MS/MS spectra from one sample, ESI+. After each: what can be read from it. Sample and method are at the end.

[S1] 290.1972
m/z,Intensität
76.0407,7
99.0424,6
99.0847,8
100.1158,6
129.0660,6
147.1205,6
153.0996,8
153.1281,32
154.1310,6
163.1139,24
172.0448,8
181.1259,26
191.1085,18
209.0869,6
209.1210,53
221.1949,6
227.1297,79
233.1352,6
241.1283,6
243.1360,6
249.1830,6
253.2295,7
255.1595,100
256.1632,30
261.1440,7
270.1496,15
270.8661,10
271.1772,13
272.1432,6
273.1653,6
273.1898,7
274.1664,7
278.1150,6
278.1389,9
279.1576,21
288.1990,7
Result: The ion is C14H28NO5+. Elutes at 5.2 min.
Peak assignments: 274.1664: C13H24NO5+; 255.1595: C14H23O4+; 227.1297: C12H19O4+; 191.1085: C12H15O2+; 153.1281: C10H17O+

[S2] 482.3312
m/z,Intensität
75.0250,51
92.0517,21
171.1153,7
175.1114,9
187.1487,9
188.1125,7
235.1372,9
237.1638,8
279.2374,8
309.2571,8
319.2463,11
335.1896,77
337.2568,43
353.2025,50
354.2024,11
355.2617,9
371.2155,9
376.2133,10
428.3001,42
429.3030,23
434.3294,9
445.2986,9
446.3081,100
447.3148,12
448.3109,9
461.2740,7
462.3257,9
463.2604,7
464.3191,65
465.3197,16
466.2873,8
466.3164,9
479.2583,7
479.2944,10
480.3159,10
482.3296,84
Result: Likely formula C27H47NO4S ([M+H]+, ion C27H48NO4S+). Likely class: Steroids and steroid derivatives. Elutes at 5.3 min.
Peak assignments: 482.3296: precursor; 464.3191: C27H46NO3S+; 447.3148: C27H45NO2S+•; 446.3081: C27H44NO2S+; 434.3294: C26H44NO4+; 429.3030: C24H45O4S+; 428.3001: C27H42NOS+; 355.2617: C24H35O2+; 353.2025: C19H31NO3S+•; 337.2568: C21H37OS+; 319.2463: C21H35S+; 237.1638: C18H21+; 235.1372: C11H23O3S+; 187.1487: C14H19+; 175.1114: C12H15O+
Possible structures for C27H47NO4S [M+H]+ (probability): CSCCNC(=O)CCC(C)C1CCC2C3C(O)C(O)C4CC(O)CCC4(C)C3CCC12C 0.26; CSCCNC(=O)CCC(C)C1CCC2C3C(O)CC4CC(O)CCC4(C)C3CC(O)C12C 0.11; CSCCNC1CCC2(C)C(C1)CC(O)C1C2CC(O)C2(C)C(C(C)CCC(=O)O)CCC12 0.07; other 0.56

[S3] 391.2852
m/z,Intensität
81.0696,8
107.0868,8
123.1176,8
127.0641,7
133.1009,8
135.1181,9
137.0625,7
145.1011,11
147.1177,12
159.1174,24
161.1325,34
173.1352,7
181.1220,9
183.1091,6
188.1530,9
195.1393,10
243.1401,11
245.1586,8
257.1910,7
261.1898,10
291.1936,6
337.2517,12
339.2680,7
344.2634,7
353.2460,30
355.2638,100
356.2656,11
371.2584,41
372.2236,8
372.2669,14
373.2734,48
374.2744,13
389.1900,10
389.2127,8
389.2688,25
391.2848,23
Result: The ion is C24H39O4+. May be an in-source fragment. Elutes at 5.4 min.
Peak assignments: 391.2848: precursor; 373.2734: C24H37O3+; 372.2669: C24H36O3+•; 355.2638: C24H35O2+; 337.2517: C24H33O+; 257.1910: C18H25O+; 195.1393: C12H19O2+; 181.1220: C11H17O2+; 161.1325: C12H17+; 159.1174: C12H15+; 147.1177: C11H15+; 145.1011: C11H13+; 135.1181: C10H15+; 133.1009: C10H13+; 123.1176: C9H15+; 107.0868: C8H11+; 81.0696: C6H9+

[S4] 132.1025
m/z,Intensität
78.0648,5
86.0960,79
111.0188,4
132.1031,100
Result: Likely formula C6H13NO2 ([M+H]+, ion C6H14NO2+). Elutes at 5.4 min.
Peak assignments: 132.1031: precursor; 86.0960: C5H12N+
Possible structures for C6H13NO2 [M+H]+ (probability): Isoleucine, CCC(C)C(N)C(=O)O 0.30; Leucine, CC(C)CC(N)C(=O)O 0.05; other 0.65

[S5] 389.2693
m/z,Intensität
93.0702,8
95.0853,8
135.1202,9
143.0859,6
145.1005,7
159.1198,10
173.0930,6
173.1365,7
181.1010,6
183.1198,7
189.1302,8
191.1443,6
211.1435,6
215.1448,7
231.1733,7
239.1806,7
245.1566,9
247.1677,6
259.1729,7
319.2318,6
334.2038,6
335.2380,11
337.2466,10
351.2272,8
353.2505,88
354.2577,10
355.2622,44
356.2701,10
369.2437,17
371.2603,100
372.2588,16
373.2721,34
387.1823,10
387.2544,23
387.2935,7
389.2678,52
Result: The ion is C24H37O4+. Elutes at 5.4 min.
Peak assignments: 389.2678: precursor; 371.2603: C24H35O3+; 353.2505: C24H33O2+; 335.2380: C24H31O+; 239.1806: C18H23+; 231.1733: C16H23O+; 215.1448: C15H19O+; 191.1443: C13H19O+; 181.1010: C14H13+; 145.1005: C11H13+; 143.0859: C11H11+; 95.0853: C7H11+; 93.0702: C7H9+

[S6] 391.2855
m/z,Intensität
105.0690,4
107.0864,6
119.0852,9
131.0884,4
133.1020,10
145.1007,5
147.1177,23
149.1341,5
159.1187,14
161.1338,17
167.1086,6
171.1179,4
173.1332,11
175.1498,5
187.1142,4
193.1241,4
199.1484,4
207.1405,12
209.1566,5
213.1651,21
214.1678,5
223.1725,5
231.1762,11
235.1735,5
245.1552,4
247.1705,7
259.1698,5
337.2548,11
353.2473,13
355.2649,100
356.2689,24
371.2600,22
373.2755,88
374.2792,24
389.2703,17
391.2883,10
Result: The ion is C24H39O4+. Elutes at 5.6 min.
Peak assignments: 391.2883: precursor; 373.2755: C24H37O3+; 355.2649: C24H35O2+; 337.2548: C24H33O+; 259.1698: C17H23O2+; 247.1705: C16H23O2+; 245.1552: C16H21O2+; 231.1762: C16H23O+; 213.1651: C16H21+; 199.1484: C15H19+; 193.1241: C12H17O2+; 175.1498: C13H19+; 173.1332: C13H17+; 171.1179: C13H15+; 161.1338: C12H17+; 149.1341: C11H17+; 147.1177: C11H15+; 145.1007: C11H13+; 133.1020: C10H13+; 119.0852: C9H11+; 107.0864: C8H11+; 105.0690: C8H9+

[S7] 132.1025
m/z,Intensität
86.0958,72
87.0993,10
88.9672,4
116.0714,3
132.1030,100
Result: Likely formula C6H13NO2 ([M+H]+, ion C6H14NO2+). Elutes at 5.6 min.
Peak assignments: 132.1030: precursor; 116.0714: C5H10NO2+; 86.0958: C5H12N+
Possible structures for C6H13NO2 [M+H]+ (probability): 2-(propylamino)propanoic acid, CCCNC(C)C(=O)O 0.07; Leucine, CC(C)CC(N)C(=O)O 0.07; other 0.86

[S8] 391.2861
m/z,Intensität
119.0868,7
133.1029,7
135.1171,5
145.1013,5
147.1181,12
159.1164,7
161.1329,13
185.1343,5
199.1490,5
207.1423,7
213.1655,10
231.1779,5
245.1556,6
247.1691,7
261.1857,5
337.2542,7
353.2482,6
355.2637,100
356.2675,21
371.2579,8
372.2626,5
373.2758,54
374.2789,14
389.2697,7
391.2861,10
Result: The ion is C24H39O4+. Elutes at 5.6 min.
Peak assignments: 391.2861: precursor; 373.2758: C24H37O3+; 355.2637: C24H35O2+; 337.2542: C24H33O+; 261.1857: C17H25O2+; 247.1691: C16H23O2+; 245.1556: C16H21O2+; 213.1655: C16H21+; 199.1490: C15H19+; 185.1343: C14H17+; 161.1329: C12H17+; 159.1164: C12H15+; 147.1181: C11H15+; 145.1013: C11H13+; 135.1171: C10H15+; 133.1029: C10H13+; 119.0868: C9H11+

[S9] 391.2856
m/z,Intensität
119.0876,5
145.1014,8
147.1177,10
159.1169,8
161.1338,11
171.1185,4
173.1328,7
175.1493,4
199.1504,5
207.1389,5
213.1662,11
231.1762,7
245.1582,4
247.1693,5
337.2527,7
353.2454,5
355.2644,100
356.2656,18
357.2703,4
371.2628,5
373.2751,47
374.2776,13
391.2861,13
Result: The ion is C24H39O4+. Likely class: Steroids and steroid derivatives. Elutes at 5.6 min.
Peak assignments: 391.2861: precursor; 373.2751: C24H37O3+; 355.2644: C24H35O2+; 337.2527: C24H33O+; 247.1693: C16H23O2+; 231.1762: C16H23O+; 213.1662: C16H21+; 207.1389: C13H19O2+; 199.1504: C15H19+; 175.1493: C13H19+; 173.1328: C13H17+; 171.1185: C13H15+; 161.1338: C12H17+; 159.1169: C12H15+; 147.1177: C11H15+; 145.1014: C11H13+

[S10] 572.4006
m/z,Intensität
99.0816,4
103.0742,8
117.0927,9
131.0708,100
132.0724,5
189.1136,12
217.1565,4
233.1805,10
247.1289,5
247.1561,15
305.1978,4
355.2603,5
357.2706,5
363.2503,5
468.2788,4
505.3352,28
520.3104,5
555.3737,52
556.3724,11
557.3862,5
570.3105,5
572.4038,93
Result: Likely formula C27H54O11 ([M+NH4]+, ion C27H58NO11+). Elutes at 5.7 min.
Peak assignments: 572.4038: precursor; 556.3724: C26H54NO11+; 555.3737: C27H55O11+; 505.3352: C26H49O9+; 305.1978: C15H29O6+; 247.1561: C12H23O5+; 189.1136: C9H17O4+; 131.0708: C6H11O3+; 117.0927: C6H13O2+; 99.0816: C6H11O+

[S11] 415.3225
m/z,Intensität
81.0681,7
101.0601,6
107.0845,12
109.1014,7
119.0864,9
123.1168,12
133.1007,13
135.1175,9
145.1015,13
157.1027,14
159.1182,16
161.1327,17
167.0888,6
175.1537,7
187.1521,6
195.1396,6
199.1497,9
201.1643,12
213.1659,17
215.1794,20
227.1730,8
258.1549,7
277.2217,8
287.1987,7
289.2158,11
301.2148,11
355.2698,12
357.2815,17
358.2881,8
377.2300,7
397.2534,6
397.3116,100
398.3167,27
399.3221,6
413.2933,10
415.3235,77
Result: The ion is C27H43O3+. Elutes at 5.7 min.
Peak assignments: 415.3235: precursor; 397.3116: C27H41O2+; 357.2815: C24H37O2+; 289.2158: C19H29O2+; 215.1794: C16H23+; 213.1659: C16H21+; 201.1643: C15H21+; 199.1497: C15H19+; 195.1396: C12H19O2+; 161.1327: C12H17+; 159.1182: C12H15+; 157.1027: C12H13+; 145.1015: C11H13+; 135.1175: C10H15+; 133.1007: C10H13+; 123.1168: C9H15+; 119.0864: C9H11+; 109.1014: C8H13+; 101.0601: C5H9O2+

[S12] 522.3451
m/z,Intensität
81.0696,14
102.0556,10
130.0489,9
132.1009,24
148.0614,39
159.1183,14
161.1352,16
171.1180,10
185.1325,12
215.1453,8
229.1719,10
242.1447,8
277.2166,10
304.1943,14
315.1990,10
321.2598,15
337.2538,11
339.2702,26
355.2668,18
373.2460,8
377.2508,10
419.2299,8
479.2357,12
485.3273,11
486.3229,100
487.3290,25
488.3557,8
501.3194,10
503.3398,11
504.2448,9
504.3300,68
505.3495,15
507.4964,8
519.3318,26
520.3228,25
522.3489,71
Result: The ion is C29H48NO7+. Elutes at 5.7 min.
Peak assignments: 522.3489: precursor; 504.3300: C29H46NO6+; 486.3229: C29H44NO5+; 377.2508: C26H33O2+; 355.2668: C24H35O2+; 339.2702: C24H35O+; 315.1990: C20H27O3+; 277.2166: C18H29O2+; 215.1453: C15H19O+; 185.1325: C14H17+; 171.1180: C13H15+; 159.1183: C12H15+; 148.0614: C5H10NO4+; 102.0556: C4H8NO2+; 81.0696: C6H9+

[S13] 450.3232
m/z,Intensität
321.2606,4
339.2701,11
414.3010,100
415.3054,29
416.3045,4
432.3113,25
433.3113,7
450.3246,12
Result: Level 2: Glycoursodeoxycholic acid | C26H43NO5 | [M+H]+ | CC(CCC(O)=NCC(=O)O)C1CCC2C3C(O)CC4CC(O)CCC4(C)C3CCC12C Could also be Glycohyodeoxycholic acid (CC(CCC(=O)NCC(=O)O)C1CCC2C3CC(O)C4CC(O)CCC4(C)C3CCC12C). Elutes at 5.9 min.
Peak assignments: 432.3113: C26H42NO4+; 414.3010: C26H40NO3+; 339.2701: C24H35O+; 321.2606: C24H33+

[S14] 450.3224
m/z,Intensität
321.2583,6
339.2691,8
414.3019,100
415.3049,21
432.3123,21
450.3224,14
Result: C26H43NO5, [M+H]+: Glycoursodeoxycholic acid or an isomer (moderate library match). CC(CCC(O)=NCC(=O)O)C1CCC2C3C(O)CC4CC(O)CCC4(C)C3CCC12C Ambiguous: Glycohyodeoxycholic acid (CC(CCC(=O)NCC(=O)O)C1CCC2C3CC(O)C4CC(O)CCC4(C)C3CCC12C) fits too. Elutes at 5.9 min.
Peak assignments: 450.3224: precursor; 432.3123: C26H42NO4+; 414.3019: C26H40NO3+; 339.2691: C24H35O+; 321.2583: C24H33+

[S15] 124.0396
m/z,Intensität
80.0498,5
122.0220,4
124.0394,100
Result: Likely formula C6H5NO2 ([M+H]+, ion C6H6NO2+). Elutes at 6.1 min.
Peak assignments: 124.0394: precursor; 80.0498: C5H6N+
Possible structures for C6H5NO2 [M+H]+ (probability): nicotinic acid, O=C(O)c1cccnc1 0.11; Isonicotinic acid, O=C(O)c1ccncc1 0.04; other 0.85

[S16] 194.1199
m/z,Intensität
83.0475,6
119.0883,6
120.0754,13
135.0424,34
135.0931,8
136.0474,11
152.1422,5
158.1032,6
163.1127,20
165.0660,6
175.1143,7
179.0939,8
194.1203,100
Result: No annotation. Elutes at 6.2 min.

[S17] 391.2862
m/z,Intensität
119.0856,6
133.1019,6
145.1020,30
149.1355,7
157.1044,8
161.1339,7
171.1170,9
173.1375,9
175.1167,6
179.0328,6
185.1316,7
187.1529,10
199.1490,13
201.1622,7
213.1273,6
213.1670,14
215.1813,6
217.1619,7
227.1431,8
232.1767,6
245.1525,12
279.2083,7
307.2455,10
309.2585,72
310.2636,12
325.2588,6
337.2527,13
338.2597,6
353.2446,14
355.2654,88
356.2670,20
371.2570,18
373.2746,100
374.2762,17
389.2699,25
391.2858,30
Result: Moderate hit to 12-Ketolithocholic acid, C1(C(C)CCC(=O)O)CCC2C3CCC4CC(O)CCC4(C)C3CC(=O)C12C; C24H38O4 as [M+H]+. The formula is firmer than the structure. Elutes at 6.2 min.
Peak assignments: 391.2858: precursor; 373.2746: C24H37O3+; 355.2654: C24H35O2+; 337.2527: C24H33O+; 309.2585: C23H33+; 245.1525: C16H21O2+; 215.1813: C16H23+; 199.1490: C15H19+; 161.1339: C12H17+; 145.1020: C11H13+

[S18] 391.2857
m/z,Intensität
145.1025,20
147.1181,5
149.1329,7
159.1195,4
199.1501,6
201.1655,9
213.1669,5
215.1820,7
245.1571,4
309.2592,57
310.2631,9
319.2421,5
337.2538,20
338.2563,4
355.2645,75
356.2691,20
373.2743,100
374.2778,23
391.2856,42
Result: C24H38O4, [M+H]+: 12-Ketolithocholic acid or an isomer (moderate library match). CC(CCC(=O)O)C1CCC2C3CCC4CC(O)CCC4(C)C3CC(=O)C12C. Elutes at 6.2 min.
Peak assignments: 391.2856: precursor; 373.2743: C24H37O3+; 355.2645: C24H35O2+; 337.2538: C24H33O+; 319.2421: C24H31+; 309.2592: C23H33+; 201.1655: C15H21+; 199.1501: C15H19+; 149.1329: C11H17+; 145.1025: C11H13+

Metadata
Organism or sample type: Mus musculus
Mass spectrometer: maXis
Preparation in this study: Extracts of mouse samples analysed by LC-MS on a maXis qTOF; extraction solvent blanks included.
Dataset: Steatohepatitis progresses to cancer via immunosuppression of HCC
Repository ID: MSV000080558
